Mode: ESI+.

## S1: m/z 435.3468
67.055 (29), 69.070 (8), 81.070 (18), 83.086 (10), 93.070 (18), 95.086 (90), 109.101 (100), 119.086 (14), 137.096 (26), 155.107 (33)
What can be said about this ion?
Ion formula C27H47O4+; adduct and structure open. Class: Fatty Acyls. Estimated probability 0.99. Retention 8.9 min.
Annotated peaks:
- 67.055 C5H7+
- 69.070 C5H9+
- 81.070 C6H9+
- 83.086 C6H11+
- 93.070 C7H9+
- 95.086 C7H11+
- 109.101 C8H13+
- 119.086 C9H11+
- 137.096 C9H13O+
- 155.107 C9H15O2+

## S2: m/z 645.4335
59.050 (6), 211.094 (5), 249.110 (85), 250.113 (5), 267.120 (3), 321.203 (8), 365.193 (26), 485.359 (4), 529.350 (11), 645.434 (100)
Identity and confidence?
C36H62NaO8+; most likely C36H62O8 as [M+Na]+. No structure assigned. Estimated probability 0.96. Retention 8.9 min.
Annotated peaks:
- 59.050 C3H7O+
- 211.094 C9H16NaO4+
- 249.110 C12H18NaO4+
- 321.203 C17H30NaO4+
- 365.193 C18H30NaO6+
- 485.359 C29H50NaO4+
- 529.350 C30H50NaO6+
- 645.434 precursor

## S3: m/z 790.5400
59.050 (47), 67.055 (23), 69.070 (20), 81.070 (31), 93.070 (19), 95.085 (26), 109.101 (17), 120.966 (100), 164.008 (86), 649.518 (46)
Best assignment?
Lipid: PE 40:7 (C45H76NO8P, [M+H]+). Retention 9.0 min.
Annotated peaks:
- 59.050 C3H7O+
- 67.055 C5H7+
- 69.070 C5H9+
- 81.070 C6H9+
- 93.070 C7H9+
- 95.085 C7H11+
- 109.101 C8H13+
- 649.518 C43H69O4+

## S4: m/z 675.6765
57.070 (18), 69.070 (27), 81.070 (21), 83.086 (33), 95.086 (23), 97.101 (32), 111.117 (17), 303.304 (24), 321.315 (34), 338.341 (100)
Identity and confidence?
Ion formula C44H87N2O2+; adduct and structure open. Class: Fatty Acyls. Estimated probability 0.99. Retention 9.1 min.
Annotated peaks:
- 57.070 C4H9+
- 69.070 C5H9+
- 81.070 C6H9+
- 83.086 C6H11+
- 95.086 C7H11+
- 97.101 C7H13+
- 111.117 C8H15+
- 303.304 C22H39+
- 321.315 C22H41O+
- 338.341 C22H44NO+

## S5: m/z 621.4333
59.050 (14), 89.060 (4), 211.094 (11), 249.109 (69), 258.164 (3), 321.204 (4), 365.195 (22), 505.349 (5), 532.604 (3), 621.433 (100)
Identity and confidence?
C34H62NaO8+; most likely C34H62O8 as [M+Na]+. No structure assigned. Estimated probability 0.94. Retention 9.1 min.
Annotated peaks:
- 59.050 C3H7O+
- 211.094 C9H16NaO4+
- 249.109 C12H18NaO4+
- 321.204 C17H30NaO4+
- 365.195 C18H30NaO6+
- 505.349 C28H50NaO6+
- 621.433 precursor

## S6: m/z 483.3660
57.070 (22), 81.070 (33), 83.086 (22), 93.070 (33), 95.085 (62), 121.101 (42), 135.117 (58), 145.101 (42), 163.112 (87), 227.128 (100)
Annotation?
C28H51O6+; most likely C28H50O6 as [M+H]+. No structure assigned. Estimated probability 0.95. Retention 9.2 min.
Annotated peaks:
- 57.070 C4H9+
- 81.070 C6H9+
- 83.086 C6H11+
- 93.070 C7H9+
- 95.085 C7H11+
- 121.101 C9H13+
- 135.117 C10H15+
- 145.101 C11H13+
- 163.112 C11H15O+
- 227.128 C12H19O4+

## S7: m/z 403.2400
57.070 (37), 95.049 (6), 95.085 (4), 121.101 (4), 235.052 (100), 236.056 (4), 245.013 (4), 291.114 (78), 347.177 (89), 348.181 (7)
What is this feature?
C24H36O3P+; most likely C24H35O3P as [M+H]+. No structure assigned. Estimated probability 0.97. Retention 9.2 min.
Possible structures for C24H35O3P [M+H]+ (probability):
- CC(C)(C)c1ccc(OP(O)Oc2ccc(C(C)(C)C)cc2C(C)(C)C)cc1 (0.12)
- CC(C)(C)c1ccc(OP(O)Oc2ccccc2C(C)(C)C)c(C(C)(C)C)c1 (0.09)
- CCCCOP(Oc1ccc(C(C)(C)C)cc1)Oc1ccc(C(C)(C)C)cc1 (in silico) (0.04)
- other (0.75)
Annotated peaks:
- 57.070 C4H9+
- 95.085 C7H11+
- 121.101 C9H13+
- 235.052 C12H12O3P+
- 291.114 C16H20O3P+
- 347.177 C20H28O3P+ (C4H8 lost)

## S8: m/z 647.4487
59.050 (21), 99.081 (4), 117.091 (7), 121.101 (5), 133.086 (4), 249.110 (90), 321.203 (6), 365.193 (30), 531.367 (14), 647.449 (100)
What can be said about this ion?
C36H64NaO8+; most likely C36H64O8 as [M+Na]+. No structure assigned. Estimated probability 0.91. Retention 9.2 min.
Annotated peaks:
- 59.050 C3H7O+
- 99.081 C6H11O+
- 117.091 C6H13O2+
- 121.101 C9H13+
- 249.110 C12H18NaO4+
- 321.203 C17H30NaO4+
- 365.193 C18H30NaO6+
- 531.367 C30H52NaO6+
- 647.449 precursor

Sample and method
Source: Mus musculus
Mass spectrometer: Q Exactive
Sample metadata: method: C18 reverse phase, positive mode, Q Exactive; extract: methanol-water (4:1); material: serum; strain: C57BL/6N; treatment: control (no sleep deprivation); health: healthy
Title: ONR Primary - plasma
